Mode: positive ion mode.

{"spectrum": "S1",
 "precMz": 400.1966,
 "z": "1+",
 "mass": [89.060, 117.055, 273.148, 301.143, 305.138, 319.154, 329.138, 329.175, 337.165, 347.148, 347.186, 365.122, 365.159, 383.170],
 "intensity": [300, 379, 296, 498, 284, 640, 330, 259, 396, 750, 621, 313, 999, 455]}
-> Ion C19H30NO8+, likely [M+NH4]+ of C19H26O8; structure open. (p = 0.95). Retention 342 s.
Fragment ions: 89.060 C4H9O2+; 117.055 C5H9O3+; 273.148 C17H21O3+ (C2H9NO5 lost); 301.143 C18H21O4+ (CH9NO4 lost); 305.138 C17H21O5+ (C2H9NO3 lost); 319.154 C18H23O5+ (CH7NO3 lost); 329.138 C19H21O5+ (H9NO3 lost); 337.165 C18H25O6+ (CH5NO2 lost); 347.148 C19H23O6+ (2 H2O + NH3 lost); 365.159 C19H25O7+ (H2O + NH3 lost); 383.170 C19H27O8+ (NH3 lost)

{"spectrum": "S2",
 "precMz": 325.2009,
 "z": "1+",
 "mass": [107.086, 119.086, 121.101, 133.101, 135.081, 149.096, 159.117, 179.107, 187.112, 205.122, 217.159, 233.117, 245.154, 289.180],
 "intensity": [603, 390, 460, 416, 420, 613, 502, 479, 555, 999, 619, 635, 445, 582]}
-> The ion is C18H29O5+. (p = 0.99). Retention 343 s.
Fragment ions: 107.086 C8H11+; 119.086 C9H11+; 121.101 C9H13+; 133.101 C10H13+ (C8H16O5 lost); 135.081 C9H11O+ (C9H18O4 lost); 149.096 C10H13O+ (C8H16O4 lost); 159.117 C12H15+ (C6H14O5 lost); 179.107 C11H15O2+ (C7H14O3 lost); 205.122 C13H17O2+ (C5H12O3 lost); 217.159 C15H21O+ (C3H8O4 lost); 245.154 C16H21O2+ (C2H8O3 lost); 289.180 C18H25O3+ (2 H2O lost)

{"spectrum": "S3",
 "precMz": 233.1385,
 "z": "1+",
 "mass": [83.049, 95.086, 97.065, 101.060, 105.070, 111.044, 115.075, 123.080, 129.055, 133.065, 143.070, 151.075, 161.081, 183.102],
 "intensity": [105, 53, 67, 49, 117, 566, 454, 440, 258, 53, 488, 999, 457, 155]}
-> Ion C11H21O5+, likely [M+H]+ of C11H20O5; structure open. Likely class: Hydroxy acids and derivatives. (p = 0.99). Retention 343 s.
Structure candidates for C11H20O5 [M+H]+, most likely first: 15% 6-O-(4-hydroxybutyl) 1-O-methyl hexanedioate, COC(=O)CCCCC(=O)OCCCCO; 9% 7-(4-hydroxybutoxy)-7-oxoheptanoic acid, O=C(O)CCCCCC(=O)OCCCCO; 4% 7-(3-hydroxybutoxy)-7-oxoheptanoic acid, CC(O)CCOC(=O)CCCCCC(=O)O; 72% other
Fragment ions: 83.049 C5H7O+ (C6H14O4 lost); 95.086 C7H11+ (C4H10O5 lost); 97.065 C6H9O+ (C5H12O4 lost); 101.060 C5H9O2+ (C6H12O3 lost); 105.070 C8H9+ (C3H12O5 lost); 111.044 C6H7O2+ (C5H14O3 lost); 115.075 C6H11O2+ (C5H10O3 lost); 123.080 C8H11O+ (C3H10O4 lost); 129.055 C6H9O3+ (C5H12O2 lost); 133.065 C9H9O+ (C2H12O4 lost); 143.070 C7H11O3+ (C4H10O2 lost); 151.075 C9H11O2+ (C2H10O3 lost); 161.081 C7H13O4+ (C4H8O lost); 183.102 C10H15O3+ (CH6O2 lost)

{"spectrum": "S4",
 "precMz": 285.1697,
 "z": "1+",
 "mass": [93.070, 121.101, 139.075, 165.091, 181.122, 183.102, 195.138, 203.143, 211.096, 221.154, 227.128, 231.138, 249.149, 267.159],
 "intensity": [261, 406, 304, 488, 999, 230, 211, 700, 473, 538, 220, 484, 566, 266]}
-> The ion is C15H25O5+. (p = 1.00). Retention 344 s.
Fragment ions: 93.070 C7H9+ (C8H16O5 lost); 121.101 C9H13+ (C6H12O5 lost); 139.075 C8H11O2+ (C7H14O3 lost); 165.091 C10H13O2+ (C5H12O3 lost); 181.122 C11H17O2+ (C4H8O3 lost); 183.102 C10H15O3+ (C5H10O2 lost); 195.138 C12H19O2+ (C3H6O3 lost); 203.143 C14H19O+ (CH6O4 lost); 211.096 C11H15O4+ (C4H10O lost); 221.154 C14H21O2+ (CH2O2 + H2O lost); 227.128 C12H19O4+ (C3H6O lost); 231.138 C15H19O2+ (3 H2O lost); 249.149 C15H21O3+ (2 H2O lost); 267.159 C15H23O4+ (H2O lost)

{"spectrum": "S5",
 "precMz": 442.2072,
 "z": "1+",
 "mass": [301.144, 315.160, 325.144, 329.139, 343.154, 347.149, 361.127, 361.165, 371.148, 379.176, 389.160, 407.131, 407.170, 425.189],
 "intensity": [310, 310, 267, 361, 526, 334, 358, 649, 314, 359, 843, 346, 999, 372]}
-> Ion C21H32NO9+, likely [M+NH4]+ of C21H28O9; structure open. (p = 0.98). Retention 345 s.
Fragment ions: 301.144 C18H21O4+ (C3H11NO5 lost); 315.160 C19H23O4+ (C2H9NO5 lost); 325.144 C20H21O4+ (CH11NO5 lost); 329.139 C19H21O5+ (C2H11NO4 lost); 343.154 C20H23O5+ (CH9NO4 lost); 347.149 C19H23O6+ (C2H9NO3 lost); 361.127 C19H21O7+ (C2H11NO2 lost); 361.165 C20H25O6+ (CH7NO3 lost); 371.148 C21H23O6+ (H9NO3 lost); 379.176 C20H27O7+ (CH5NO2 lost); 389.160 C21H25O7+ (2 H2O + NH3 lost); 407.170 C21H27O8+ (H2O + NH3 lost)

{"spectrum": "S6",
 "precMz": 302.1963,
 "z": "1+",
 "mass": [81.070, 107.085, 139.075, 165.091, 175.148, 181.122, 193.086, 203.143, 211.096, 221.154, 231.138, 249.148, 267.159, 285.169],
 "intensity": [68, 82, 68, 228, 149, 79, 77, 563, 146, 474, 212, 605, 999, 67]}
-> The ion is C15H28NO5+. (p = 1.00). Retention 345 s.
Fragment ions: 81.070 C6H9+; 107.085 C8H11+ (C7H17NO5 lost); 139.075 C8H11O2+ (C7H17NO3 lost); 165.091 C10H13O2+ (C5H15NO3 lost); 175.148 C13H19+ (C2H9NO5 lost); 181.122 C11H17O2+ (C4H11NO3 lost); 203.143 C14H19O+ (CH9NO4 lost); 221.154 C14H21O2+ (CH7NO3 lost); 231.138 C15H19O2+ (H9NO3 lost); 249.148 C15H21O3+ (2 H2O + NH3 lost); 267.159 C15H23O4+ (H2O + NH3 lost); 285.169 C15H25O5+ (NH3 lost)

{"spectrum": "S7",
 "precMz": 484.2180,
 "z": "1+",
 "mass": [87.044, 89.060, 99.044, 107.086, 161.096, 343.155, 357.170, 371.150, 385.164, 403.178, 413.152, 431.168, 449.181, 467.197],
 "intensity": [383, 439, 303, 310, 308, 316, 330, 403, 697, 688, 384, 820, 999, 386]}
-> The ion is C23H34NO10+. (p = 0.99). Retention 348 s.
Fragment ions: 87.044 C4H7O2+; 89.060 C4H9O2+; 99.044 C5H7O2+; 107.086 C8H11+; 161.096 C11H13O+; 343.155 C20H23O5+ (C3H11NO5 lost); 357.170 C21H25O5+ (C2H9NO5 lost); 371.150 C21H23O6+ (C2H11NO4 lost); 385.164 C22H25O6+ (CH9NO4 lost); 449.181 C23H29O9+ (H2O + NH3 lost)

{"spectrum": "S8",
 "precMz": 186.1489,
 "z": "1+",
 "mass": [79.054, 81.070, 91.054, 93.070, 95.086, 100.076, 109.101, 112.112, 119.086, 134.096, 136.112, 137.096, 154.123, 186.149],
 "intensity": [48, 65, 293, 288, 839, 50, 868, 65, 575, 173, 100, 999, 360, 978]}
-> The ion is C10H20NO2+. (p = 1.00). Retention 351 s.
Fragment ions: 79.054 C6H7+ (C4H13NO2 lost); 81.070 C6H9+ (C4H11NO2 lost); 91.054 C7H7+ (C3H13NO2 lost); 93.070 C7H9+ (C3H11NO2 lost); 95.086 C7H11+ (C3H9NO2 lost); 100.076 C5H10NO+ (C5H10O lost); 109.101 C8H13+ (C2H7NO2 lost); 112.112 C7H14N+ (C3H6O2 lost); 119.086 C9H11+ (CH9NO2 lost); 134.096 C9H12N+ (CH8O2 lost); 136.112 C9H14N+ (CH6O2 lost); 137.096 C9H13O+ (CH7NO lost); 154.123 C9H16NO+ (CH4O lost); 186.149 C10H20NO2+ (precursor)

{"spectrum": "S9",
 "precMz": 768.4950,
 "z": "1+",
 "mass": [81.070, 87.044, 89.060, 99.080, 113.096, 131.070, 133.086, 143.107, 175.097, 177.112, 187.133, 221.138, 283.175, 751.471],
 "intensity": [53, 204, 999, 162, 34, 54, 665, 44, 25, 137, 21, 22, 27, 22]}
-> Ion C34H74NO17+, likely [M+NH4]+ of C34H70O17; structure open. Likely class: Organooxygen compounds. (p = 0.92). Retention 353 s.
Structure candidates for C34H70O17 [M+NH4]+, most likely first: 7% CCC(CO)(COCCOCCOCCOCCOCCOCCOCCO)COCCOCCOCCOCCOCCOCCOCCO (in silico); 4% CCC(COCCOCCOCCOCCO)(COCCOCCOCCOCCOCCO)COCCOCCOCCOCCOCCO (in silico); 89% other
Fragment ions: 81.070 C6H9+; 87.044 C4H7O2+; 89.060 C4H9O2+; 99.080 C6H11O+; 131.070 C6H11O3+; 133.086 C6H13O3+; 143.107 C8H15O2+; 177.112 C8H17O4+

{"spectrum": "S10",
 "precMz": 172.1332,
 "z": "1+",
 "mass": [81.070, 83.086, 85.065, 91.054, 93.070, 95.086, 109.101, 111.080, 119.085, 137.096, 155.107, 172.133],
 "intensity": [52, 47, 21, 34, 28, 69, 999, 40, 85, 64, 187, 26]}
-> Ion C9H18NO2+, likely [M+NH4]+ of C9H14O2; structure open. (p = 0.83). Retention 353 s.
Fragment ions: 81.070 C6H9+ (C3H9NO2 lost); 83.086 C6H11+ (C3H7NO2 lost); 95.086 C7H11+ (C2H7NO2 lost); 109.101 C8H13+ (CH5NO2 lost); 111.080 C7H11O+ (C2H7NO lost); 119.085 C9H11+ (2 H2O + NH3 lost); 137.096 C9H13O+ (H2O + NH3 lost); 155.107 C9H15O2+ (NH3 lost); 172.133 C9H18NO2+ (precursor)

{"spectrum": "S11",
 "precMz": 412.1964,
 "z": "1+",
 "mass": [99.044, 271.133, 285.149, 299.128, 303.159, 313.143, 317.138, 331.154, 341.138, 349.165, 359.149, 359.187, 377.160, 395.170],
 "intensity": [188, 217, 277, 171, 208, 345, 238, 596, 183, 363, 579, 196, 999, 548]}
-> Ion C20H30NO8+, likely [M+NH4]+ of C20H26O8; structure open. (p = 0.99). Retention 354 s.
Fragment ions: 99.044 C5H7O2+; 271.133 C17H19O3+ (C3H11NO5 lost); 285.149 C18H21O3+ (C2H9NO5 lost); 299.128 C18H19O4+ (C2H11NO4 lost); 303.159 C18H23O4+ (C2H7NO4 lost); 313.143 C19H21O4+ (CH9NO4 lost); 317.138 C18H21O5+ (C2H9NO3 lost); 331.154 C19H23O5+ (CH7NO3 lost); 341.138 C20H21O5+ (H9NO3 lost); 349.165 C19H25O6+ (CH5NO2 lost); 359.149 C20H23O6+ (2 H2O + NH3 lost); 377.160 C20H25O7+ (H2O + NH3 lost); 395.170 C20H27O8+ (NH3 lost)

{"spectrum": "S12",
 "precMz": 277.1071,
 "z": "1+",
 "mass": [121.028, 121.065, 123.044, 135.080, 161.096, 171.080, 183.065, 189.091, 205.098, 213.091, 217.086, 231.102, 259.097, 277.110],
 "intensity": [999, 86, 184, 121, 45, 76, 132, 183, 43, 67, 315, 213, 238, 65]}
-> Ion C15H17O5+, likely [M+H]+ of C15H16O5; structure open. (p = 0.91). Retention 355 s.
Fragment ions: 121.028 C7H5O2+ (C8H12O3 lost); 121.065 C8H9O+ (C7H8O4 lost); 123.044 C7H7O2+ (C8H10O3 lost); 135.080 C9H11O+ (C6H6O4 lost); 161.096 C11H13O+ (C4H4O4 lost); 171.080 C12H11O+ (C3H6O4 lost); 183.065 C9H11O4+ (C6H6O lost); 189.091 C12H13O2+ (C3H4O3 lost); 213.091 C14H13O2+ (CH2O2 + H2O lost); 217.086 C13H13O3+ (C2H4O2 lost); 231.102 C14H15O3+ (CH2O2 lost); 259.097 C15H15O4+ (H2O lost); 277.110 C15H17O5+ (precursor)

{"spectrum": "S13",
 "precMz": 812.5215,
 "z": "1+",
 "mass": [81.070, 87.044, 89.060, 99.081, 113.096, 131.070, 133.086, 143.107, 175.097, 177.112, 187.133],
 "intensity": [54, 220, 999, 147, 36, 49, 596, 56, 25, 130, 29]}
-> Ion C36H78NO18+, likely [M+NH4]+ of C36H74O18; structure open. Likely class: Organooxygen compounds. (p = 0.91). Retention 359 s.
Structure candidates for C36H74O18 [M+NH4]+, most likely first: 30% CCC(COCCOCCOCCOCCOCCO)(COCCOCCOCCOCCOCCO)COCCOCCOCCOCCOCCO; 5% CCC(COCCOCCOCCOCCO)(COCCOCCOCCOCCO)COCCOCCOCCOCCOCCOCCOCCO (in silico); 4% CCC(CO)(COCCOCCOCCOCCOCCOCCOCCO)COCCOCCOCCOCCOCCOCCOCCOCCO (in silico); 61% other
Fragment ions: 81.070 C6H9+; 87.044 C4H7O2+; 89.060 C4H9O2+; 99.081 C6H11O+; 131.070 C6H11O3+; 133.086 C6H13O3+; 143.107 C8H15O2+; 177.112 C8H17O4+

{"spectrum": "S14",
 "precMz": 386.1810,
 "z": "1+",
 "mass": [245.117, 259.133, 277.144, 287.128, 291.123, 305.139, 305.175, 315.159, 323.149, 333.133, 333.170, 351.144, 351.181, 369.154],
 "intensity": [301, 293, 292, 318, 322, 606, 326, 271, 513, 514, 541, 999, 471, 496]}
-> Ion C18H28NO8+, likely [M+NH4]+ of C18H24O8; structure open. (p = 0.96). Retention 360 s.
Fragment ions: 245.117 C15H17O3+ (C3H11NO5 lost); 259.133 C16H19O3+ (C2H9NO5 lost); 277.144 C16H21O4+ (C2H7NO4 lost); 287.128 C17H19O4+ (CH9NO4 lost); 291.123 C16H19O5+ (C2H9NO3 lost); 305.139 C17H21O5+ (CH7NO3 lost); 323.149 C17H23O6+ (CH5NO2 lost); 333.133 C18H21O6+ (2 H2O + NH3 lost); 351.144 C18H23O7+ (H2O + NH3 lost); 369.154 C18H25O8+ (NH3 lost)

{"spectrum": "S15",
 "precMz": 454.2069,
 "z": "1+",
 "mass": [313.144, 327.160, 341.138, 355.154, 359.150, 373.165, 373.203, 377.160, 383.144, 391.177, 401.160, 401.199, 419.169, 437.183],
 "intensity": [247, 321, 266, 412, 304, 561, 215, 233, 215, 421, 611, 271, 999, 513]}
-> Ion C22H32NO9+, likely [M+NH4]+ of C22H28O9; structure open. (p = 0.95). Retention 360 s.
Fragment ions: 313.144 C19H21O4+ (C3H11NO5 lost); 327.160 C20H23O4+ (C2H9NO5 lost); 341.138 C20H21O5+ (C2H11NO4 lost); 355.154 C21H23O5+ (CH9NO4 lost); 359.150 C20H23O6+ (C2H9NO3 lost); 373.165 C21H25O6+ (CH7NO3 lost); 377.160 C20H25O7+ (C2H7NO2 lost); 401.160 C22H25O7+ (2 H2O + NH3 lost); 419.169 C22H27O8+ (H2O + NH3 lost)

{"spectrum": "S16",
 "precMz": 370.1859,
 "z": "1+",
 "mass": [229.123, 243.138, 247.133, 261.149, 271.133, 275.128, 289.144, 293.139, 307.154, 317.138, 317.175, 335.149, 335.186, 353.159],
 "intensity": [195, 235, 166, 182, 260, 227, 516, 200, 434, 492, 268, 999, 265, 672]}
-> Ion C18H28NO7+, likely [M+NH4]+ of C18H24O7; structure open. (p = 0.99). Retention 360 s.
Fragment ions: 229.123 C15H17O2+ (C3H11NO5 lost); 243.138 C16H19O2+ (C2H9NO5 lost); 247.133 C15H19O3+ (C3H9NO4 lost); 261.149 C16H21O3+ (C2H7NO4 lost); 271.133 C17H19O3+ (CH9NO4 lost); 275.128 C16H19O4+ (C2H9NO3 lost); 289.144 C17H21O4+ (CH7NO3 lost); 293.139 C16H21O5+ (C2H7NO2 lost); 307.154 C17H23O5+ (CH5NO2 lost); 317.138 C18H21O5+ (2 H2O + NH3 lost); 335.149 C18H23O6+ (H2O + NH3 lost); 353.159 C18H25O7+ (NH3 lost)

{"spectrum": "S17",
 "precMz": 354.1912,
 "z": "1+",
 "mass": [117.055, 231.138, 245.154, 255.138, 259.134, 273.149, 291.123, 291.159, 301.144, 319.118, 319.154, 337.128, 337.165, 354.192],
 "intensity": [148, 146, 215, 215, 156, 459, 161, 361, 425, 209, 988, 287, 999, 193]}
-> The ion is C18H28NO6+. (p = 1.00). Retention 361 s.
Fragment ions: 117.055 C5H9O3+; 231.138 C15H19O2+ (C3H9NO4 lost); 245.154 C16H21O2+ (C2H7NO4 lost); 255.138 C17H19O2+ (CH9NO4 lost); 259.134 C16H19O3+ (C2H9NO3 lost); 273.149 C17H21O3+ (CH7NO3 lost); 291.123 C16H19O5+ (C2H9NO lost); 291.159 C17H23O4+ (CH5NO2 lost); 301.144 C18H21O4+ (2 H2O + NH3 lost); 319.154 C18H23O5+ (H2O + NH3 lost); 337.165 C18H25O6+ (NH3 lost); 354.192 C18H28NO6+ (precursor)

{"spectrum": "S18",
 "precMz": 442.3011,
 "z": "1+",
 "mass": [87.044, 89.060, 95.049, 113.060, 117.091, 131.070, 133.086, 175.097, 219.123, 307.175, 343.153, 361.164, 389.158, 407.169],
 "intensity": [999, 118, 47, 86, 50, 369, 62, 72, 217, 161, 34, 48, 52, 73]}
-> Ion C20H44NO9+, likely [M+NH4]+ of C20H40O9; structure open. (p = 0.96). Retention 363 s.
Fragment ions: 87.044 C4H7O2+; 89.060 C4H9O2+; 95.049 C6H7O+; 113.060 C6H9O2+; 117.091 C6H13O2+; 131.070 C6H11O3+; 133.086 C6H13O3+; 175.097 C8H15O4+; 219.123 C10H19O5+

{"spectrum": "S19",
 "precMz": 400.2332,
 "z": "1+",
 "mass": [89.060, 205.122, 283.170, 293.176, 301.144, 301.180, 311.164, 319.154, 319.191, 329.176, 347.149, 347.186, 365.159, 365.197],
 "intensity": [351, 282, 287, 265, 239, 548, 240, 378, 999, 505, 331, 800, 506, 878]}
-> Ion C20H34NO7+, likely [M+NH4]+ of C20H30O7; structure open. (p = 0.98). Retention 365 s.
Fragment ions: 89.060 C4H9O2+; 205.122 C13H17O2+ (C7H17NO5 lost); 283.170 C19H23O2+ (CH11NO5 lost); 301.144 C18H21O4+ (C2H13NO3 lost); 301.180 C19H25O3+ (CH9NO4 lost); 311.164 C20H23O3+ (H11NO4 lost); 319.154 C18H23O5+ (C2H11NO2 lost); 319.191 C19H27O4+ (CH7NO3 lost); 329.176 C20H25O4+ (H9NO3 lost); 347.186 C20H27O5+ (2 H2O + NH3 lost); 365.197 C20H29O6+ (H2O + NH3 lost)

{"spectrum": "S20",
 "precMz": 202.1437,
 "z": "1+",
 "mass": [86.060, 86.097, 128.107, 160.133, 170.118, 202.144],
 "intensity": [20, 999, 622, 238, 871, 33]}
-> Ion C10H20NO3+, likely [M+H]+ of C10H19NO3; structure open. Likely class: Carboxylic acids and derivatives. (p = 0.99). Retention 365 s.
Fragment ions: 86.097 C5H12N+ (C5H8O3 lost); 128.107 C7H14NO+ (C3H6O2 lost); 160.133 C8H18NO2+ (C2H2O lost); 170.118 C9H16NO2+ (CH4O lost); 202.144 C10H20NO3+ (precursor)

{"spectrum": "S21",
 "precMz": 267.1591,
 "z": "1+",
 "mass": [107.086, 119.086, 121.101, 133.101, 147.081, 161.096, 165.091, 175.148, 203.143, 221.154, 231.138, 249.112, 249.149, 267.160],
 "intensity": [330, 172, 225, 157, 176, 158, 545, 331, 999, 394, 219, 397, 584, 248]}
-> The ion is C15H23O4+. Likely class: Prenol lipids. (p = 1.00). Retention 365 s.
Fragment ions: 107.086 C8H11+ (C7H12O4 lost); 119.086 C9H11+ (C6H12O4 lost); 121.101 C9H13+ (C6H10O4 lost); 133.101 C10H13+ (C5H10O4 lost); 147.081 C10H11O+ (C5H12O3 lost); 161.096 C11H13O+ (C4H10O3 lost); 165.091 C10H13O2+ (C5H10O2 lost); 175.148 C13H19+ (C2H4O4 lost); 203.143 C14H19O+ (CH2O2 + H2O lost); 221.154 C14H21O2+ (CH2O2 lost); 231.138 C15H19O2+ (2 H2O lost); 249.149 C15H21O3+ (H2O lost); 267.160 C15H23O4+ (precursor)

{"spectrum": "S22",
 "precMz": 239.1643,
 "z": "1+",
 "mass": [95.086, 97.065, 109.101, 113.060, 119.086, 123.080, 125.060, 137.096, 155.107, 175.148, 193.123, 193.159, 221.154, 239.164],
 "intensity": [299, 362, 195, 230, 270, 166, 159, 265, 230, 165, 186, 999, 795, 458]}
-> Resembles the [M+H-H2O]+ spectrum of 5-(6-Methyl-6-hydroxyheptyl)furan-2(5H)-one (CC(C)(O)CCCCCC1C=CC(=O)O1, m/z 195.1380); the precursor differs by +C2H4O. That gives C14H23O3+. The link is tentative. Retention 366 s.
Fragment ions: 95.086 C7H11+ (C7H12O3 lost); 97.065 C6H9O+ (C8H14O2 lost); 109.101 C8H13+ (C6H10O3 lost); 113.060 C6H9O2+ (C8H14O lost); 119.086 C9H11+ (C5H12O3 lost); 123.080 C8H11O+ (C6H12O2 lost); 125.060 C7H9O2+ (C7H14O lost); 137.096 C9H13O+ (C5H10O2 lost); 155.107 C9H15O2+ (C5H8O lost); 193.123 C12H17O2+ (C2H6O lost); 193.159 C13H21O+ (CH2O2 lost); 221.154 C14H21O2+ (H2O lost); 239.164 C14H23O3+ (precursor)

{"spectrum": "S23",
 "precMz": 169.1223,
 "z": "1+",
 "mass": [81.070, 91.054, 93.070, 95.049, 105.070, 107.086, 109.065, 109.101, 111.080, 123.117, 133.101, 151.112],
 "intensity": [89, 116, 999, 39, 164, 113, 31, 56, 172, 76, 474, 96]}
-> Ion C10H17O2+, likely [M+H]+ of C10H16O2; structure open. (p = 0.85). Retention 367 s.
Fragment ions: 81.070 C6H9+ (C4H8O2 lost); 91.054 C7H7+ (C3H10O2 lost); 93.070 C7H9+ (C3H8O2 lost); 105.070 C8H9+ (C2H8O2 lost); 107.086 C8H11+ (C2H6O2 lost); 109.101 C8H13+ (C2H4O2 lost); 111.080 C7H11O+ (C3H6O lost); 123.117 C9H15+ (CH2O2 lost); 133.101 C10H13+ (2 H2O lost); 151.112 C10H15O+ (H2O lost)

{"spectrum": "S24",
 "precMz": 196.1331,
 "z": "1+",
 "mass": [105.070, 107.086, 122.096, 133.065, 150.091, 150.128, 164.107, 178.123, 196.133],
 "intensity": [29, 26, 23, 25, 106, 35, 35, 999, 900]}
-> The ion is C11H18NO2+. (p = 1.00). Retention 367 s.
Fragment ions: 150.091 C9H12NO+ (C2H6O lost); 178.123 C11H16NO+ (H2O lost); 196.133 C11H18NO2+ (precursor)

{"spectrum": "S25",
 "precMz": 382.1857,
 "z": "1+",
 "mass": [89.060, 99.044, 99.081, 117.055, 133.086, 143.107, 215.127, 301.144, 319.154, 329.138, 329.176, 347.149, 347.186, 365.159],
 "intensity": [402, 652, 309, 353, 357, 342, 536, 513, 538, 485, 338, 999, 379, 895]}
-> The ion is C19H28NO7+. (p = 1.00). Retention 368 s.
Fragment ions: 89.060 C4H9O2+; 99.044 C5H7O2+; 99.081 C6H11O+; 117.055 C5H9O3+; 133.086 C6H13O3+; 143.107 C8H15O2+; 301.144 C18H21O4+ (CH7NO3 lost); 319.154 C18H23O5+ (CH5NO2 lost); 329.138 C19H21O5+ (2 H2O + NH3 lost); 347.149 C19H23O6+ (H2O + NH3 lost); 365.159 C19H25O7+ (NH3 lost)

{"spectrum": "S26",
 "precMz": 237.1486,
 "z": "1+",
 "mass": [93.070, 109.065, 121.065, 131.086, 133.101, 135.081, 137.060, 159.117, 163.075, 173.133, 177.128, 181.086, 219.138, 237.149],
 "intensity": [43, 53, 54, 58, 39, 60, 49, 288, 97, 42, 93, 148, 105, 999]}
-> Ion C14H21O3+, likely [M+H]+ of C14H20O3; structure open. (p = 0.90). Retention 371 s.
Fragment ions: 93.070 C7H9+ (C7H12O3 lost); 109.065 C7H9O+ (C7H12O2 lost); 121.065 C8H9O+ (C6H12O2 lost); 131.086 C10H11+ (C4H10O3 lost); 133.101 C10H13+ (C4H8O3 lost); 135.081 C9H11O+ (C5H10O2 lost); 137.060 C8H9O2+ (C6H12O lost); 159.117 C12H15+ (C2H6O3 lost); 163.075 C10H11O2+ (C4H10O lost); 173.133 C13H17+ (CH2O2 + H2O lost); 177.128 C12H17O+ (C2H4O2 lost); 181.086 C10H13O3+ (C4H8 lost); 219.138 C14H19O2+ (H2O lost); 237.149 C14H21O3+ (precursor)

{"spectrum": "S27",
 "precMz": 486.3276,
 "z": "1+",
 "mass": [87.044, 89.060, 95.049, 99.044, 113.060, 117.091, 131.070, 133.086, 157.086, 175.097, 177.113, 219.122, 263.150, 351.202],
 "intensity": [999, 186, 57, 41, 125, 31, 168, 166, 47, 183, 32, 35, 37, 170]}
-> Ion C22H48NO10+, likely [M+NH4]+ of C22H44O10; structure open. (p = 0.97). Retention 372 s.
Fragment ions: 87.044 C4H7O2+; 89.060 C4H9O2+; 95.049 C6H7O+; 99.044 C5H7O2+; 113.060 C6H9O2+; 131.070 C6H11O3+; 133.086 C6H13O3+; 157.086 C8H13O3+; 175.097 C8H15O4+

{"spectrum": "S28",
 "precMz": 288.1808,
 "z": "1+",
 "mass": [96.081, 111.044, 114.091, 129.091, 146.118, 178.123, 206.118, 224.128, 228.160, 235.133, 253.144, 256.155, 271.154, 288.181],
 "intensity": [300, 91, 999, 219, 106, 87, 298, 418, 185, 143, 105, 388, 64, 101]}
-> The ion is C14H26NO5+. Likely class: Fatty Acyls. (p = 1.00). Retention 373 s.
Fragment ions: 96.081 C6H10N+ (C8H16O5 lost); 111.044 C6H7O2+ (C8H19NO3 lost); 114.091 C6H12NO+ (C8H14O4 lost); 129.091 C7H13O2+ (C7H13NO3 lost); 146.118 C7H16NO2+ (C7H10O3 lost); 178.123 C11H16NO+ (C3H10O4 lost); 206.118 C12H16NO2+ (C2H10O3 lost); 224.128 C12H18NO3+ (C2H8O2 lost); 228.160 C12H22NO3+ (C2H4O2 lost); 235.133 C14H19O3+ (2 H2O + NH3 lost); 253.144 C14H21O4+ (H2O + NH3 lost); 256.155 C13H22NO4+ (CH4O lost); 271.154 C14H23O5+ (NH3 lost); 288.181 C14H26NO5+ (precursor)

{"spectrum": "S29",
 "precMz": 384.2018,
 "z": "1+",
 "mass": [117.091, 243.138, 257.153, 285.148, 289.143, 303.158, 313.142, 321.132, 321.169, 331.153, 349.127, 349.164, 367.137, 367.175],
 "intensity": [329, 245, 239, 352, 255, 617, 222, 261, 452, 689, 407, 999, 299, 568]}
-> The ion is C19H30NO7+. (p = 1.00). Retention 374 s.
Fragment ions: 117.091 C6H13O2+; 243.138 C16H19O2+ (C3H11NO5 lost); 257.153 C17H21O2+ (C2H9NO5 lost); 285.148 C18H21O3+ (CH9NO4 lost); 303.158 C18H23O4+ (CH7NO3 lost); 321.169 C18H25O5+ (CH5NO2 lost); 331.153 C19H23O5+ (2 H2O + NH3 lost); 349.164 C19H25O6+ (H2O + NH3 lost); 367.175 C19H27O7+ (NH3 lost)

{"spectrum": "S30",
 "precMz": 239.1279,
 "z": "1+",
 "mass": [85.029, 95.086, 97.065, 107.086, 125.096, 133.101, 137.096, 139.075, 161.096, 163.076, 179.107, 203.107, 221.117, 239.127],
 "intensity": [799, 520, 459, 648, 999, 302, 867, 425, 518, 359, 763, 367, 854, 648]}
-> Ion C13H19O4+, likely [M+H]+ of C13H18O4; structure open. (p = 0.96). Retention 376 s.
Fragment ions: 85.029 C4H5O2+ (C9H14O2 lost); 95.086 C7H11+ (C6H8O4 lost); 97.065 C6H9O+ (C7H10O3 lost); 107.086 C8H11+ (C5H8O4 lost); 125.096 C8H13O+ (C5H6O3 lost); 133.101 C10H13+ (C3H6O4 lost); 137.096 C9H13O+ (C4H6O3 lost); 139.075 C8H11O2+ (C5H8O2 lost); 161.096 C11H13O+ (C2H6O3 lost); 163.076 C10H11O2+ (C3H8O2 lost); 179.107 C11H15O2+ (C2H4O2 lost); 203.107 C13H15O2+ (2 H2O lost); 221.117 C13H17O3+ (H2O lost); 239.127 C13H19O4+ (precursor)

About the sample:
Source given for the study: environmental samples
Mass spectrometer: Q Exactive
Study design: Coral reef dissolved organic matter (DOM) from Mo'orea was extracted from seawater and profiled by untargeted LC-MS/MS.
Material: seawater DOM (PPL extract)
Setting: coral reef, Mo'orea
Method: Q Exactive LC-MS/MS, PPL extract
Study: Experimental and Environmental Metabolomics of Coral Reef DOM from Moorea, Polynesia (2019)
